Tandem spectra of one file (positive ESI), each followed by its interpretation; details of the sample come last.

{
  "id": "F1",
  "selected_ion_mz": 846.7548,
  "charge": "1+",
  "peak_list": [[135.116, 139, "C10H15+"], [213.850, 93], [295.117, 101, "C15H19O6+"], [312.040, 102], [405.888, 101], [547.470, 514, "C35H63O4+"], [549.485, 547, "C35H65O4+"], [573.483, 450], [575.501, 999, "C37H67O4+"], [577.521, 173], [601.277, 136], [601.515, 244, "C39H69O4+"]]
}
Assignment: Level 3: TG 50:3 | C53H96O6 | [M+NH4]+. Sum composition; the individual chains are not resolved.

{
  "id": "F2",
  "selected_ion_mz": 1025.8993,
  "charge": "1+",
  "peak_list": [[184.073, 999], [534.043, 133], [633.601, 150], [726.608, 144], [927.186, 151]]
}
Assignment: Unknown.

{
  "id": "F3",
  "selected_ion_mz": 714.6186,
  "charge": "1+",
  "peak_list": [[76.947, 69], [83.065, 63], [94.929, 72], [112.034, 81], [147.117, 101, "C11H15+"], [284.239, 93], [343.941, 89], [369.350, 999, "C27H45+"], [419.238, 86], [432.918, 96], [443.936, 86], [575.560, 88]]
}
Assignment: Level 3: CE 22:6 | C49H76O2 | [M+NH4]+. Double-bond position and branching are not determined.

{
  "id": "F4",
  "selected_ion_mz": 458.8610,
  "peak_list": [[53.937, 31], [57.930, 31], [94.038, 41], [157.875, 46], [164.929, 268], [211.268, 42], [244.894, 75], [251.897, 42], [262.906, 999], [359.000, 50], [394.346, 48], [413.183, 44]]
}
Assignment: No annotation.

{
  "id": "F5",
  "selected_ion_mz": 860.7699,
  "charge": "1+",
  "peak_list": [[70.094, 156], [74.957, 155], [161.181, 186], [219.186, 166], [234.232, 176], [309.996, 227], [350.216, 190], [430.008, 189], [491.588, 198], [561.484, 999, "C36H65O4+"], [575.500, 960, "C37H67O4+"], [589.518, 927, "C38H69O4+"]]
}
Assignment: Lipid: TG 51:3 (C54H98O6, [M+NH4]+).

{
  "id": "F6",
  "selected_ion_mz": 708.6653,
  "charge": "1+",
  "peak_list": [[81.069, 999, "C6H9+"], [95.085, 838, "C7H11+"], [109.101, 899, "C8H13+"], [121.101, 655, "C9H13+"], [218.942, 715], [338.744, 523], [388.888, 606], [584.157, 520], [646.250, 587]]
}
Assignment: The ion is C48H86NO2+.
Candidates for C48H82O2 [M+NH4]+, with the chance of each: lanosteryl oleate, CCCCCCCCC=CCCCCCCCC(=O)OC1CCC2(C)C3=C(CCC2C1(C)C)C1(C)CCC(C(C)CCC=C(C)C)C1(C)CC3 (0.12); CCCCCCCCCC=CCCCCCCCC(=O)OC1CCC2(C)C(=CCC3C2CCC2(C)C(C(C)C=CC(CC)C(C)C)CCC32)C1 (0.05); other (0.83)

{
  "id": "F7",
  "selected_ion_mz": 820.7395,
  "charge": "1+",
  "peak_list": [[72.006, 90], [81.070, 89, "C6H9+"], [95.085, 100, "C7H11+"], [121.101, 101, "C9H13+"], [172.169, 82, "C10H22NO+"], [313.273, 103, "C19H37O3+"], [402.379, 117], [521.453, 247, "C33H61O4+"], [523.470, 223, "C33H63O4+"], [547.470, 619, "C35H63O4+"], [549.486, 999, "C35H65O4+"], [575.499, 342, "C37H67O4+"], [577.516, 210, "C37H69O4+"], [597.445, 96]]
}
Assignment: Lipid: TG 48:2 (C51H94O6, [M+NH4]+).

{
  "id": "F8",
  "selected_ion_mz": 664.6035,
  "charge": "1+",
  "peak_list": [[64.009, 64], [134.164, 71], [288.917, 81], [369.350, 999, "C27H45+"], [400.813, 96], [607.150, 94]]
}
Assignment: Fragments are those of a cholesteryl ester. Mass fits CE 18:3, C45H74O2, as [M+NH4]+.

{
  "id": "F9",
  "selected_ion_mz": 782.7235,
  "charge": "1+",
  "peak_list": [[84.024, 396], [87.102, 326], [203.997, 446], [419.381, 484], [509.452, 999], [523.470, 936, "C33H63O4+"], [669.207, 447]]
}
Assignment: Level 3: TG 45:0 | C48H92O6 | [M+NH4]+. Only the total of carbons and double bonds is known.

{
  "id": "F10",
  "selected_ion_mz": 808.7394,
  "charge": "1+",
  "peak_list": [[64.982, 294], [99.078, 383], [115.057, 323], [176.207, 374], [349.768, 419], [509.455, 411, "C32H61O4+"], [535.473, 656], [549.489, 586], [563.500, 999, "C36H67O4+"]]
}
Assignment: triacylglycerol; TG 47:1; C50H94O6; [M+NH4]+.

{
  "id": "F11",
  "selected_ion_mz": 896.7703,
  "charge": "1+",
  "peak_list": [[67.041, 93], [90.083, 93], [95.085, 94, "C7H11+"], [109.101, 119, "C8H13+"], [239.236, 144, "C16H31O+"], [271.889, 98], [298.336, 80], [311.237, 101], [551.502, 999, "C35H67O4+"], [623.499, 281, "C41H67O4+"], [674.712, 98]]
}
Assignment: Lipid: TG 54:6 (C57H98O6, [M+NH4]+).

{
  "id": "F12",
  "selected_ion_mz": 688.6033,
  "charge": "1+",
  "peak_list": [[135.116, 46, "C10H15+"], [147.116, 80, "C11H15+"], [161.132, 99, "C12H17+"], [233.224, 52], [347.711, 53], [369.350, 999, "C27H45+"], [372.067, 53], [394.418, 68], [405.839, 56], [539.884, 65]]
}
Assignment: Lipid: CE 20:5 (C47H74O2, [M+NH4]+). The chain is known only by its carbons and double bonds.

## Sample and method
Sample origin: Homo sapiens
Acquired on: Thermo Q Exactive Orbitrap
Sample: material: prostate cancer cells; strain: CWR22res; genotype: empty vector control; extract: butanol-methanol 1:1; condition: CWR22res_EV; chromatography: Reversed phase; Acquity CSH C18 (100 x 2.1mm, 1.7um)
Study: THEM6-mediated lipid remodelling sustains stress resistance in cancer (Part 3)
